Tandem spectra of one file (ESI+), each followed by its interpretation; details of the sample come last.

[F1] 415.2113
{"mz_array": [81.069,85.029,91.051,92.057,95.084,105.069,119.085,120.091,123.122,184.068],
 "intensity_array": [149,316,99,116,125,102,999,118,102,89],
 "ion": ["C6H9+","C4H5O2+","","","","","C9H11+","","",""]}
Interpretation: Composition C24H31O6+; not identified further. Elutes at 2.9 min.

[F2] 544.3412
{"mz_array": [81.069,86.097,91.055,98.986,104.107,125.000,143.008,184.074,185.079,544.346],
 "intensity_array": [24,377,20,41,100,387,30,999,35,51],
 "ion": ["","C5H12N+","","","C5H14NO+","","","","","precursor"]}
Interpretation: Level 3: LPC 20:4 | C28H50NO7P | [M+H]+. Elutes at 3.2 min.

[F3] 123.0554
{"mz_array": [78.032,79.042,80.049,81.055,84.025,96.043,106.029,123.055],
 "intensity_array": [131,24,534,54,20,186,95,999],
 "ion": ["","","C5H6N+ loss of HNCO","","","C5H6NO+ loss of HCN","C6H4NO+ loss of NH3","precursor"]}
Interpretation: C6H6N2O, seen as [M+H]+; assigned to Nicotinamide, NC(=O)c1cccnc1. Elutes at 2.1 min.
Candidates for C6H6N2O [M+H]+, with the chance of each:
- Nicotinamide, NC(=O)c1cccnc1, p=0.91
- not listed, p=0.09

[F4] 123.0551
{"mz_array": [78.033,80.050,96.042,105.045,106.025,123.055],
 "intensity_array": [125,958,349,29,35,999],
 "ion": ["C5H4N+ loss of CH3NO","C5H6N+ loss of HNCO","","","","precursor"]}
Interpretation: C6H6N2O, seen as [M+H]+; assigned to Nicotinamide, NC(=O)c1cccnc1. Elutes at 1.9 min.
Candidates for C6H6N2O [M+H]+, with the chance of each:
- Nicotinamide, NC(=O)c1cccnc1, p=0.90
- not listed, p=0.10

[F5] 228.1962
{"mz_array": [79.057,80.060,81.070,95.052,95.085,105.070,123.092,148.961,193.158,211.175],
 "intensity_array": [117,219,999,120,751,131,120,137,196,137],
 "ion": ["","","C6H9+","","C7H11+","C8H9+","","","C13H21O+ loss of H2O + NH3",""]}
Interpretation: Composition C13H26NO2+; not identified further. Elutes at 2.7 min.

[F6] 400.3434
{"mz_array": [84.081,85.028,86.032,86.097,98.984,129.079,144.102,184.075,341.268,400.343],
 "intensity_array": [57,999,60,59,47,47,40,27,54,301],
 "ion": ["C5H10N+","C4H5O2+","","C5H12N+","","","C7H14NO2+","","C20H37O4+ loss of C3H9N","precursor"]}
Interpretation: [M+H]+ of CAR 16:0, C23H45NO4 (rule-based lipid annotation). Elutes at 3.3 min.

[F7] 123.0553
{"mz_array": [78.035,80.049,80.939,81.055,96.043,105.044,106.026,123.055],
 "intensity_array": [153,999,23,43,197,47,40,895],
 "ion": ["C5H4N+ loss of CH3NO","C5H6N+ loss of HNCO","","","","C6H5N2+ loss of H2O","","precursor"]}
Interpretation: C6H6N2O, seen as [M+H]+; assigned to Nicotinamide, NC(=O)c1cccnc1. Class: Pyridines and derivatives. Elutes at 1.3 min.
Candidates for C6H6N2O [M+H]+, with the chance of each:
- Nicotinamide, NC(=O)c1cccnc1, p=0.91
- not listed, p=0.09

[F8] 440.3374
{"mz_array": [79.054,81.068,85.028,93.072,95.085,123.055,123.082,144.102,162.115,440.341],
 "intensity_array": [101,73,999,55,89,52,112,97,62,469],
 "ion": ["C6H7+","","C4H5O2+","","C7H11+","","","C7H14NO2+","","precursor"]}
Interpretation: [M+H]+ of CAR 18:2;O, C25H45NO5 (rule-based lipid annotation). Elutes at 2.9 min.

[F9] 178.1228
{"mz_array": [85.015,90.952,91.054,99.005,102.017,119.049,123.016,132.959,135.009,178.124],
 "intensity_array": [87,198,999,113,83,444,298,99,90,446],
 "ion": ["","","C7H7+ loss of C4H9NO","","","C8H7O+ loss of C3H9N","","","","precursor"]}
Interpretation: Composition C11H16NO+; not identified further. Elutes at 2.2 min.

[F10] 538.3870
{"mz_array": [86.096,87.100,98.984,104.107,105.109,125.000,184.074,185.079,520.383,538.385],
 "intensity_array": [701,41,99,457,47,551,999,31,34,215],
 "ion": ["C5H12N+","","H4O4P+","C5H14NO+","","","","","","precursor"]}
Interpretation: lysophosphatidylcholine; LPC 19:0; C27H56NO7P; [M+H]+. Elutes at 3.7 min.

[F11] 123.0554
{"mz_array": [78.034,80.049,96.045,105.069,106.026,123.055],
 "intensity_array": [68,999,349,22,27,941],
 "ion": ["C5H4N+ loss of CH3NO","C5H6N+ loss of HNCO","C5H6NO+ loss of HCN","","","precursor"]}
Interpretation: C6H6N2O, seen as [M+H]+; assigned to Nicotinamide, NC(=O)c1cccnc1. Elutes at 1.7 min.
Candidates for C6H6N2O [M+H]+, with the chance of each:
- Nicotinamide, NC(=O)c1cccnc1, p=0.90
- not listed, p=0.10

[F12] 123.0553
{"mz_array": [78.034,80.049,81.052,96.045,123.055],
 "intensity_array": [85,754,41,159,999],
 "ion": ["C5H4N+ loss of CH3NO","C5H6N+ loss of HNCO","","C5H6NO+ loss of HCN","precursor"]}
Interpretation: C6H6N2O, seen as [M+H]+; assigned to Nicotinamide, NC(=O)c1cccnc1. Elutes at 2.0 min.
Candidates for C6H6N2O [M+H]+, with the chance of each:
- Nicotinamide, NC(=O)c1cccnc1, p=0.90
- not listed, p=0.10

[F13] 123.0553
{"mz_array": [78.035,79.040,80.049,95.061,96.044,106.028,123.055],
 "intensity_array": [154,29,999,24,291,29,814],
 "ion": ["C5H4N+ loss of CH3NO","","C5H6N+ loss of HNCO","","C5H6NO+ loss of HCN","","precursor"]}
Interpretation: C6H6N2O, seen as [M+H]+; assigned to Nicotinamide, NC(=O)c1cccnc1. Elutes at 1.3 min.
Candidates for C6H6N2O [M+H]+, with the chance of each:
- Nicotinamide, NC(=O)c1cccnc1, p=0.90
- not listed, p=0.10

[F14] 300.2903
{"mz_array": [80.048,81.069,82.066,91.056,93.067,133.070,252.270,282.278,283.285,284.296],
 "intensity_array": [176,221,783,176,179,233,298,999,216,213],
 "ion": ["","C6H9+","C5H8N+","","","","C17H34N+ loss of CH4O2","C18H36NO+ loss of H2O","",""]}
Interpretation: Composition C18H38NO2+; not identified further. Elutes at 3.0 min.

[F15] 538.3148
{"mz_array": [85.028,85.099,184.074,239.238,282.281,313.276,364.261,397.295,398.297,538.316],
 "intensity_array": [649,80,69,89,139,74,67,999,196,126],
 "ion": ["C4H5O2+","","","C16H31O+","","","C18H39NO4P+","C23H41O5+","","precursor"]}
Interpretation: Composition C25H49NO9P+; not identified further. Elutes at 3.3 min.

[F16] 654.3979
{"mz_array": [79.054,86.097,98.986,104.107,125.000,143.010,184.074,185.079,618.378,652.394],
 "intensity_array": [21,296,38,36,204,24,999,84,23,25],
 "ion": ["","C5H12N+","","","","","","","",""]}
Interpretation: Composition C31H61NO11P+; not identified further. This ion alone may not settle the call. Elutes at 3.2 min.

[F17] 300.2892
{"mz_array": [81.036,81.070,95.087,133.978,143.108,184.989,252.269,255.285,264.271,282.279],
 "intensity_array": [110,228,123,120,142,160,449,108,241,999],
 "ion": ["","C6H9+","","","","","C17H34N+ loss of CH4O2","","","C18H36NO+ loss of H2O"]}
Interpretation: Composition C18H38NO2+; not identified further. Elutes at 3.0 min.

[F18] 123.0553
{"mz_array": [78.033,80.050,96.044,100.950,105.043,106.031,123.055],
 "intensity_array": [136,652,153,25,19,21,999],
 "ion": ["C5H4N+ loss of CH3NO","C5H6N+ loss of HNCO","C5H6NO+ loss of HCN","","","","precursor"]}
Interpretation: C6H6N2O, seen as [M+H]+; assigned to Nicotinamide, NC(=O)c1cccnc1. Elutes at 1.4 min.
Candidates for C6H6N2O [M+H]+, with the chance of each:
- Nicotinamide, NC(=O)c1cccnc1, p=0.90
- not listed, p=0.10

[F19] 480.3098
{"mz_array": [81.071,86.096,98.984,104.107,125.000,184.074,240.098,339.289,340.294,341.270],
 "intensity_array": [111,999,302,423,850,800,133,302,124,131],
 "ion": ["C6H9+","C5H12N+","H4O4P+","C5H14NO+","","","C8H19NO5P+","C21H39O3+","","C20H37O4+"]}
Interpretation: Composition C23H47NO7P+; not identified further. Elutes at 3.3 min.

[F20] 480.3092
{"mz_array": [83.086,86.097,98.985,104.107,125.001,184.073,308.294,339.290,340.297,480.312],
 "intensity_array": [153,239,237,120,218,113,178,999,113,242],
 "ion": ["C6H11+","C5H12N+","H4O4P+","C5H14NO+","","","C20H38NO+","C21H39O3+","","precursor"]}
Interpretation: Composition C23H47NO7P+; not identified further. Elutes at 3.3 min.

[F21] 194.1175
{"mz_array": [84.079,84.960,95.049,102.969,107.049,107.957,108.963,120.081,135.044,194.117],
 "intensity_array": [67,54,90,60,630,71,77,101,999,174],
 "ion": ["","","C6H7O+ loss of C5H9NO","","C7H7O+ loss of C4H9NO","","","C8H10N+ loss of C3H6O2","C8H7O2+ loss of C3H9N","precursor"]}
Interpretation: Composition C11H16NO2+; not identified further. Elutes at 2.2 min.
Candidates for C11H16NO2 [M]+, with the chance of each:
- (4-carboxyphenyl)methyl-trimethylazanium, C[N+](C)(C)Cc1ccc(C(=O)O)cc1, p=0.29
- C[N+](C)(C)CC(=O)c1ccc(O)cc1 (in silico), p=0.07
- not listed, p=0.64

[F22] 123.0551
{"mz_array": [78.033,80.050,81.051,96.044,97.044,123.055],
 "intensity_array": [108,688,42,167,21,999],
 "ion": ["C5H4N+ loss of CH3NO","C5H6N+ loss of HNCO","","C5H6NO+ loss of HCN","","precursor"]}
Interpretation: C6H6N2O, seen as [M+H]+; assigned to Nicotinamide, NC(=O)c1cccnc1. Class: Pyridines and derivatives. Elutes at 1.1 min.
Candidates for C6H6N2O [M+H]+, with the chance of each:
- Nicotinamide, NC(=O)c1cccnc1, p=0.90
- not listed, p=0.10

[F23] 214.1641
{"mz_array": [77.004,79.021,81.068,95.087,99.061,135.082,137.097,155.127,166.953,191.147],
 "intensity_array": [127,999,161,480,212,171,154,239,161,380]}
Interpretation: No confident match or formula. Elutes at 2.6 min.

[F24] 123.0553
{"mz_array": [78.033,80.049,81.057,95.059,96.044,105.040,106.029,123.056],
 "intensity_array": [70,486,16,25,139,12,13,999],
 "ion": ["C5H4N+ loss of CH3NO","C5H6N+ loss of HNCO","","","C5H6NO+ loss of HCN","","","precursor"]}
Interpretation: C6H6N2O, seen as [M+H]+; assigned to Nicotinamide, NC(=O)c1cccnc1. Elutes at 2.0 min.
Candidates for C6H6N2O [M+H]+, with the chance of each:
- Nicotinamide, NC(=O)c1cccnc1, p=0.90
- not listed, p=0.10

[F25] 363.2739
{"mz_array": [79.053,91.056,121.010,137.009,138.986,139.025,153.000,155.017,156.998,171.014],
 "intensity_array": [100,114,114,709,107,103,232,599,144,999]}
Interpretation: No annotation. Elutes at 2.7 min.

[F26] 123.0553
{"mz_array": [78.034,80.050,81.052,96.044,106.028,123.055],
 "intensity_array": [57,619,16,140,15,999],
 "ion": ["C5H4N+ loss of CH3NO","C5H6N+ loss of HNCO","","C5H6NO+ loss of HCN","","precursor"]}
Interpretation: C6H6N2O, seen as [M+H]+; assigned to Nicotinamide, NC(=O)c1cccnc1. Elutes at 1.4 min.
Candidates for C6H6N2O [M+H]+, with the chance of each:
- Nicotinamide, NC(=O)c1cccnc1, p=0.90
- not listed, p=0.10

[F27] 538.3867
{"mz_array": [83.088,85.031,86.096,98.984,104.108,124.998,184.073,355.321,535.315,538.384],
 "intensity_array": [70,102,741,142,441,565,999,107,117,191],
 "ion": ["","","C5H12N+","H4O4P+","C5H14NO+","","","C22H43O3+","","precursor"]}
Interpretation: Level 3: LPC 19:0 | C27H56NO7P | [M+H]+. Elutes at 3.7 min.

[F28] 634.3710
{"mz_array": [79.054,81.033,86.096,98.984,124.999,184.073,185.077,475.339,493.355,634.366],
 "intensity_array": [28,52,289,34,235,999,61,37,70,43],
 "ion": ["","C5H5O+","C5H12N+","","","","","","C29H49O6+","precursor"]}
Interpretation: Composition C31H57NO10P+; not identified further. Elutes at 3.4 min.

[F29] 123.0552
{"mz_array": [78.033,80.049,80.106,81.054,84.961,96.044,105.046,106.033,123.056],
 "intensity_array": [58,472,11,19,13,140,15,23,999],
 "ion": ["C5H4N+ loss of CH3NO","C5H6N+ loss of HNCO","","","","C5H6NO+ loss of HCN","","","precursor"]}
Interpretation: C6H6N2O, seen as [M+H]+; assigned to Nicotinamide, NC(=O)c1cccnc1. Elutes at 1.5 min.
Candidates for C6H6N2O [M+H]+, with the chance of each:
- Nicotinamide, NC(=O)c1cccnc1, p=0.91
- not listed, p=0.09

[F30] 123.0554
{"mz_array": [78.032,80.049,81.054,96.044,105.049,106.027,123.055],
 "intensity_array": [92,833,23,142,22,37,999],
 "ion": ["","C5H6N+ loss of HNCO","","C5H6NO+ loss of HCN","","","precursor"]}
Interpretation: C6H6N2O, seen as [M+H]+; assigned to Nicotinamide, NC(=O)c1cccnc1. Elutes at 1.6 min.
Candidates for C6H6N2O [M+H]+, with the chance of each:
- Nicotinamide, NC(=O)c1cccnc1, p=0.91
- not listed, p=0.09

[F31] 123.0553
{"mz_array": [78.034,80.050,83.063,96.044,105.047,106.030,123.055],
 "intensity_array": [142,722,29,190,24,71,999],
 "ion": ["C5H4N+ loss of CH3NO","C5H6N+ loss of HNCO","","C5H6NO+ loss of HCN","","","precursor"]}
Interpretation: C6H6N2O, seen as [M+H]+; assigned to Nicotinamide, NC(=O)c1cccnc1. Class: Pyridines and derivatives. Elutes at 1.6 min.
Candidates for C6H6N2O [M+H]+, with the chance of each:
- Nicotinamide, NC(=O)c1cccnc1, p=0.90
- not listed, p=0.10

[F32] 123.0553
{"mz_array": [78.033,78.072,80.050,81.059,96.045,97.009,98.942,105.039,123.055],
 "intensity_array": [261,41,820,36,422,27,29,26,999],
 "ion": ["C5H4N+ loss of CH3NO","","C5H6N+ loss of HNCO","","C5H6NO+ loss of HCN","","","","precursor"]}
Interpretation: Nicotinamide, C6H6N2O, [M+H]+, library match (level 2). SMILES N=C(O)c1cccnc1 Could also be Isonicotinamide (NC(=O)c1ccncc1). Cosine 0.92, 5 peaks. Elutes at 1.8 min.

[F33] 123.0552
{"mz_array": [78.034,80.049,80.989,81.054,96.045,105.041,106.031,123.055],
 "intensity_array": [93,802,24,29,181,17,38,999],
 "ion": ["C5H4N+ loss of CH3NO","C5H6N+ loss of HNCO","","","C5H6NO+ loss of HCN","","","precursor"]}
Interpretation: C6H6N2O, seen as [M+H]+; assigned to Nicotinamide, NC(=O)c1cccnc1. Elutes at 1.0 min.
Candidates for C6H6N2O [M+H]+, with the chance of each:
- Nicotinamide, NC(=O)c1cccnc1, p=0.90
- not listed, p=0.10

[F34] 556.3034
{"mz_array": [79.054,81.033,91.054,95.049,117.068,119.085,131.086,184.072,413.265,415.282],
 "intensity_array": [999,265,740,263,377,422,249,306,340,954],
 "ion": ["C6H7+","C5H5O+","C7H7+","C6H7O+","","C9H11+","C10H11+","","C19H42O7P+",""]}
Interpretation: Composition C28H47NO8P+; not identified further. Class: Glycerophospholipids. Elutes at 3.4 min.

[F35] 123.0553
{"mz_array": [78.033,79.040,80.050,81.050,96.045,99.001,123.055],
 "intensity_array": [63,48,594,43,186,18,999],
 "ion": ["C5H4N+ loss of CH3NO","","C5H6N+ loss of HNCO","","C5H6NO+ loss of HCN","","precursor"]}
Interpretation: C6H6N2O, seen as [M+H]+; assigned to Nicotinamide, NC(=O)c1cccnc1. Elutes at 1.3 min.
Candidates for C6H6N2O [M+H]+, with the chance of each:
- Nicotinamide, NC(=O)c1cccnc1, p=0.90
- not listed, p=0.10

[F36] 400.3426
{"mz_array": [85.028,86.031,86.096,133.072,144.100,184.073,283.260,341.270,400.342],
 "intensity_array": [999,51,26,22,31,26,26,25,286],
 "ion": ["C4H5O2+","","","","","","","","precursor"]}
Interpretation: Composition C23H46NO4+; not identified further. Elutes at 3.3 min.

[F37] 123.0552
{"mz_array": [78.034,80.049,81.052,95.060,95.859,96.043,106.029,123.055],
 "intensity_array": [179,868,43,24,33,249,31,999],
 "ion": ["C5H4N+ loss of CH3NO","C5H6N+ loss of HNCO","","","","","","precursor"]}
Interpretation: C6H6N2O, seen as [M+H]+; assigned to Nicotinamide, NC(=O)c1cccnc1. Elutes at 1.9 min.
Candidates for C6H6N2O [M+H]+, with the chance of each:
- Nicotinamide, NC(=O)c1cccnc1, p=0.90
- not listed, p=0.10

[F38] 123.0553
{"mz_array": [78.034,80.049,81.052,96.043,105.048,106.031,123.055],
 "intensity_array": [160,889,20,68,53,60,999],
 "ion": ["C5H4N+ loss of CH3NO","C5H6N+ loss of HNCO","","","","","precursor"]}
Interpretation: C6H6N2O, seen as [M+H]+; assigned to Nicotinamide, NC(=O)c1cccnc1. Elutes at 1.5 min.
Candidates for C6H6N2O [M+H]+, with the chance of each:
- Nicotinamide, NC(=O)c1cccnc1, p=0.90
- not listed, p=0.10

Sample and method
Acquired on: maXis
Sample: run type: pooled QC
Data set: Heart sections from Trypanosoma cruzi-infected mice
